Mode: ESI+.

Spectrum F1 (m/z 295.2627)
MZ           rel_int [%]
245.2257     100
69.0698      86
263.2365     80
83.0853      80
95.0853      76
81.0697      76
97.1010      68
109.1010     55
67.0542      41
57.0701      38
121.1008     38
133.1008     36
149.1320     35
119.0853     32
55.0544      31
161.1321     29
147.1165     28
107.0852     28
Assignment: The ion is C19H35O2+. It comes off at 699 s.
Peaks: 263.2365 = C18H31O+ | 245.2257 = C18H29+ | 161.1321 = C12H17+ | 149.1320 = C11H17+ | 147.1165 = C11H15+ | 133.1008 = C10H13+ | 121.1008 = C9H13+ | 119.0853 = C9H11+ | 109.1010 = C8H13+ | 107.0852 = C8H11+ | 97.1010 = C7H13+ | 95.0853 = C7H11+ | 83.0853 = C6H11+ | 81.0697 = C6H9+ | 69.0698 = C5H9+ | 67.0542 = C5H7+ | 57.0701 = C4H9+ | 55.0544 = C4H7+

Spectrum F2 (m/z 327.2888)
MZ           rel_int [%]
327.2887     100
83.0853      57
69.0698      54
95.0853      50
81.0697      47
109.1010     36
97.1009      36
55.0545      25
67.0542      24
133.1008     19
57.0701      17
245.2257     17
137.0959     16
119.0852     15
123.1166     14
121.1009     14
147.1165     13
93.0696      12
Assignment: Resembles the [M+H]+ spectrum of Methyl 12-hydroxyoctadecanoate (CCCCCCC(O)CCCCCCCCCCC(=O)OC, m/z 315.2894); the precursor differs by +C. So [M+H]+ of C20H38O3. The formula is firmer than the structure. It comes off at 701 s.
Peaks: 327.2887 = C20H39O3+ (precursor) | 147.1165 = C11H15+ | 137.0959 = C9H13O+ | 133.1008 = C10H13+ | 123.1166 = C9H15+ | 121.1009 = C9H13+ | 119.0852 = C9H11+ | 109.1010 = C8H13+ | 97.1009 = C7H13+ | 95.0853 = C7H11+ | 93.0696 = C7H9+ | 83.0853 = C6H11+ | 81.0697 = C6H9+ | 69.0698 = C5H9+ | 67.0542 = C5H7+ | 57.0701 = C4H9+ | 55.0545 = C4H7+

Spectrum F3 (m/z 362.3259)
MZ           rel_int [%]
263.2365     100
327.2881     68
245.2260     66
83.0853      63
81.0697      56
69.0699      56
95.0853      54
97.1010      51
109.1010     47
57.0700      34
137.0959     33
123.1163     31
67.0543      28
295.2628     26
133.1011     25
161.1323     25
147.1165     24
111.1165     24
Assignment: Ion C20H44NO4+, likely [M+NH4]+ of C20H40O4; structure open. It comes off at 702 s.
Peaks: 327.2881 = C20H39O3+ | 295.2628 = C19H35O2+ | 263.2365 = C18H31O+ | 245.2260 = C18H29+ | 161.1323 = C12H17+ | 147.1165 = C11H15+ | 137.0959 = C9H13O+ | 133.1011 = C10H13+ | 123.1163 = C9H15+ | 111.1165 = C8H15+ | 109.1010 = C8H13+ | 97.1010 = C7H13+ | 95.0853 = C7H11+ | 83.0853 = C6H11+ | 81.0697 = C6H9+ | 69.0699 = C5H9+ | 67.0543 = C5H7+ | 57.0700 = C4H9+

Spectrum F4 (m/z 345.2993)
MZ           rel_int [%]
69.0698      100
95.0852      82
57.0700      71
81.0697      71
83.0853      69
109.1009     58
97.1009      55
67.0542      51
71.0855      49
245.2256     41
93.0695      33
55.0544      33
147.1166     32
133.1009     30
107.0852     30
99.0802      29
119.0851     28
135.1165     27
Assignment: Ion C20H41O4+, likely [M+H]+ of C20H40O4; structure open. It comes off at 703 s.
Peaks: 245.2256 = C18H29+ | 147.1166 = C11H15+ | 135.1165 = C10H15+ | 133.1009 = C10H13+ | 119.0851 = C9H11+ | 109.1009 = C8H13+ | 107.0852 = C8H11+ | 99.0802 = C6H11O+ | 97.1009 = C7H13+ | 95.0852 = C7H11+ | 93.0695 = C7H9+ | 83.0853 = C6H11+ | 81.0697 = C6H9+ | 71.0855 = C5H11+ | 69.0698 = C5H9+ | 67.0542 = C5H7+ | 57.0700 = C4H9+ | 55.0544 = C4H7+

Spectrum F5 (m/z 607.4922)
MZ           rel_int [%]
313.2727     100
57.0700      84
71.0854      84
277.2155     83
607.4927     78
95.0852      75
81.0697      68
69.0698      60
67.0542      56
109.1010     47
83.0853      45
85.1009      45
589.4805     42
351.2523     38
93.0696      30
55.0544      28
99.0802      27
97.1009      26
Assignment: Tentative composition C37H67O6+. It comes off at 705 s.
Peaks: 607.4927 = C37H67O6+ (precursor) | 589.4805 = C37H65O5+ | 351.2523 = C21H35O4+ | 313.2727 = C19H37O3+ | 277.2155 = C18H29O2+ | 109.1010 = C8H13+ | 99.0802 = C6H11O+ | 97.1009 = C7H13+ | 95.0852 = C7H11+ | 93.0696 = C7H9+ | 85.1009 = C6H13+ | 83.0853 = C6H11+ | 81.0697 = C6H9+ | 71.0854 = C5H11+ | 69.0698 = C5H9+ | 67.0542 = C5H7+ | 57.0700 = C4H9+ | 55.0544 = C4H7+

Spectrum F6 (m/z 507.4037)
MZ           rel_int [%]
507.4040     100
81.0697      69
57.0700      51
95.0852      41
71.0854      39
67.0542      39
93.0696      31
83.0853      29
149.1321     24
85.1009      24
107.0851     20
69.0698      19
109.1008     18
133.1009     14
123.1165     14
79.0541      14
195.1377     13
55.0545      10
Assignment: The ion is C31H55O5+. It comes off at 710 s.
Peaks: 507.4040 = C31H55O5+ (precursor) | 195.1377 = C12H19O2+ | 149.1321 = C11H17+ | 133.1009 = C10H13+ | 123.1165 = C9H15+ | 109.1008 = C8H13+ | 107.0851 = C8H11+ | 95.0852 = C7H11+ | 93.0696 = C7H9+ | 85.1009 = C6H13+ | 83.0853 = C6H11+ | 81.0697 = C6H9+ | 79.0541 = C6H7+ | 71.0854 = C5H11+ | 69.0698 = C5H9+ | 67.0542 = C5H7+ | 57.0700 = C4H9+ | 55.0545 = C4H7+

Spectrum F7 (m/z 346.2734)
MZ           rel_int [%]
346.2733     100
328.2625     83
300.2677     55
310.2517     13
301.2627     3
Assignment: The ion is C22H36NO2+. It comes off at 711 s.
Peaks: 346.2733 = C22H36NO2+ (precursor) | 328.2625 = C22H34NO+ | 310.2517 = C22H32N+ | 300.2677 = C21H34N+

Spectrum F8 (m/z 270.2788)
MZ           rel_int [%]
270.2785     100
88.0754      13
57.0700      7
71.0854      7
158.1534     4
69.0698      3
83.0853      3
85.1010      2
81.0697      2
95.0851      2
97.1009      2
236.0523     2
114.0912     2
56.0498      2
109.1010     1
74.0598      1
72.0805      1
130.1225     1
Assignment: Ion C17H36NO+, likely [M+H]+ of C17H35NO; structure open. It comes off at 720 s.
Possible structures for C17H35NO [M+H]+ (probability): Heptadecanamide, CCCCCCCCCCCCCCCCC(N)=O (0.28) | 5,9,13-trimethyltetradecanamide, CC(C)CCCC(C)CCCC(C)CCCC(N)=O (0.16) | something else (0.56)
Peaks: 270.2785 = C17H36NO+ (precursor) | 158.1534 = C9H20NO+ | 130.1225 = C7H16NO+ | 114.0912 = C6H12NO+ | 109.1010 = C8H13+ | 97.1009 = C7H13+ | 95.0851 = C7H11+ | 88.0754 = C4H10NO+ | 85.1010 = C6H13+ | 83.0853 = C6H11+ | 81.0697 = C6H9+ | 74.0598 = C3H8NO+ | 72.0805 = C4H10N+ | 71.0854 = C5H11+ | 69.0698 = C5H9+ | 57.0700 = C4H9+ | 56.0498 = C3H6N+

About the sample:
Source given for the study: environmental samples
Study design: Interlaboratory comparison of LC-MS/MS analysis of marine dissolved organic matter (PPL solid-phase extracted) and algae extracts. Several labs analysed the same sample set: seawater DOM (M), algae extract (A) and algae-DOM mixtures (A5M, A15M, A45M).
Method: laboratory 16
Extract: PPL solid-phase extraction
Material: algae extract
Data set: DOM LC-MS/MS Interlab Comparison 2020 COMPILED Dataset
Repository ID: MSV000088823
